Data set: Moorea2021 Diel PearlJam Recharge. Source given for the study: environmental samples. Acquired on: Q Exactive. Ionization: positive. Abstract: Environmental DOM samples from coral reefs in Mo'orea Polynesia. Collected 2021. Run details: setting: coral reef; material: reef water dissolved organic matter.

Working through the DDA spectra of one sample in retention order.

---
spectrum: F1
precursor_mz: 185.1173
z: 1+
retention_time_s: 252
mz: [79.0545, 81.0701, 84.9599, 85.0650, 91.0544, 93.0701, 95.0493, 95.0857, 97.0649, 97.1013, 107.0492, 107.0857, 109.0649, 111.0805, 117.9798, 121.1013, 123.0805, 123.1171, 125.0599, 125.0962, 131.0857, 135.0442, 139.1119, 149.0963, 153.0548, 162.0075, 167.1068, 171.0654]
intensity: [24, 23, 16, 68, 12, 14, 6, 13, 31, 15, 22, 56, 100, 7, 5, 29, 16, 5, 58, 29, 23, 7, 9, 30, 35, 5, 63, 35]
assignment: ["C6H7+", "C6H9+", null, "C5H9O+", "C7H7+", "C7H9+", "C6H7O+", "C7H11+", "C6H9O+", "C7H13+", "C7H7O+", "C8H11+", "C7H9O+", "C7H11O+", null, "C9H13+", "C8H11O+", "C9H15+", "C7H9O2+", "C8H13O+", "C10H11+", null, "C9H15O+", "C10H13O+", null, null, "C10H15O2+", null]
-> Ion formula C10H17O3+; adduct and structure open. (p = 0.99)

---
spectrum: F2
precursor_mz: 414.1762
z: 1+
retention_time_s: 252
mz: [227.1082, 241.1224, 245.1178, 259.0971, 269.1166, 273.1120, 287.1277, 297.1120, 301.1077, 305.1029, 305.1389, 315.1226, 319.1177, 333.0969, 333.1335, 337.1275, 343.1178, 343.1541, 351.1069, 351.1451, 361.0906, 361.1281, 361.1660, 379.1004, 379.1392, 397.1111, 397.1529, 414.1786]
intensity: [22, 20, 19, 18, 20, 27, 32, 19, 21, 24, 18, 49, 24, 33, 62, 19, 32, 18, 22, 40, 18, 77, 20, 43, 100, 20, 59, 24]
assignment: [null, "C16H17O2+", "C15H17O3+", null, "C17H17O3+", "C16H17O4+", "C17H19O4+", "C18H17O4+", "C17H17O5+", "C16H17O6+", "C17H21O5+", "C18H19O5+", "C17H19O6+", "C17H17O7+", "C18H21O6+", "C17H21O7+", "C19H19O6+", null, "C17H19O8+", "C18H23O7+", null, "C19H21O7+", null, null, "C19H23O8+", null, null, "C19H28NO9+ precursor"]
-> Ion C19H28NO9+, likely [M+NH4]+ of C19H24O9; structure open. (p = 0.97)

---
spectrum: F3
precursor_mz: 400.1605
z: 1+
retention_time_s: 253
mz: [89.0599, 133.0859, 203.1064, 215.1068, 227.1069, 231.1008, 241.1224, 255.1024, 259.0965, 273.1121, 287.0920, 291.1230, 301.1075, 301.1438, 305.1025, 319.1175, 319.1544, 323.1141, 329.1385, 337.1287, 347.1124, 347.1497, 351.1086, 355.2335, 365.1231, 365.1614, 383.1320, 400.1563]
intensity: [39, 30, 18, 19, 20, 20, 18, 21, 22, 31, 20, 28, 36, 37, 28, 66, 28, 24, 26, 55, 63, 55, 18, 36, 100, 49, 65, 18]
assignment: ["C4H9O2+", "C6H13O3+", "C13H15O2+", "C14H15O2+", "C15H15O2+", null, "C16H17O2+", "C16H15O3+", "C15H15O4+", "C16H17O4+", "C16H15O5+", "C16H19O5+", "C17H17O5+", null, "C16H17O6+", "C17H19O6+", null, null, null, "C17H21O7+", "C18H19O7+", null, "C17H19O8+", null, "C18H21O8+", null, null, "C18H26NO9+ precursor"]
-> Ion C18H26NO9+, likely [M+NH4]+ of C18H22O9; structure open. (p = 0.97)

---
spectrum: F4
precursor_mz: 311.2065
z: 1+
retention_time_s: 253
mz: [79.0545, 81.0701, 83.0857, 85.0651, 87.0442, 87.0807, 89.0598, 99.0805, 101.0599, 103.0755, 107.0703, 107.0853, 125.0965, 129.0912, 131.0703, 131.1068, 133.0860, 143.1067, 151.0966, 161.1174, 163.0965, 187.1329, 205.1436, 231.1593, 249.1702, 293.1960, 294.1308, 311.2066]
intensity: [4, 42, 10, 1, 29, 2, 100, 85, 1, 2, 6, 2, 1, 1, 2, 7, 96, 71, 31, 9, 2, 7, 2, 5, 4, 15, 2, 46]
assignment: [null, "C6H9+", "C6H11+", null, "C4H7O2+", null, "C4H9O2+", "C6H11O+", null, null, "C4H11O3+", null, null, null, null, "C7H15O2+", "C6H13O3+", "C8H15O2+", "C6H15O4+", "C8H17O3+", null, null, null, "C12H23O4+", "C12H25O5+", "C14H29O6+", null, "C14H31O7+ precursor"]
-> Ion C14H31O7+, likely [M+H]+ of C14H30O7; structure open. (p = 0.97)

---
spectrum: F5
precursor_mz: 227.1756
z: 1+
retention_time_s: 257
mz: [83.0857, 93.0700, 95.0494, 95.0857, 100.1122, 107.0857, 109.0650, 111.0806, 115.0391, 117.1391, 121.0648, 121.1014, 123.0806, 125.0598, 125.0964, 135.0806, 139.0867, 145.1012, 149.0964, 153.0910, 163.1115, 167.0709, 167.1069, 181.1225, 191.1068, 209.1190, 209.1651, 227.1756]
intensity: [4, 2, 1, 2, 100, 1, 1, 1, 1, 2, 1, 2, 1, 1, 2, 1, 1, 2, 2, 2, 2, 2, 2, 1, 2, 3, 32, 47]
assignment: [null, null, null, null, "C6H14N+", null, null, null, null, null, null, null, null, null, null, null, null, null, null, null, null, null, null, null, null, null, "C12H21N2O+", "C12H23N2O2+ precursor"]
-> Ion formula C12H23N2O2+; adduct and structure open. (p = 1.00)
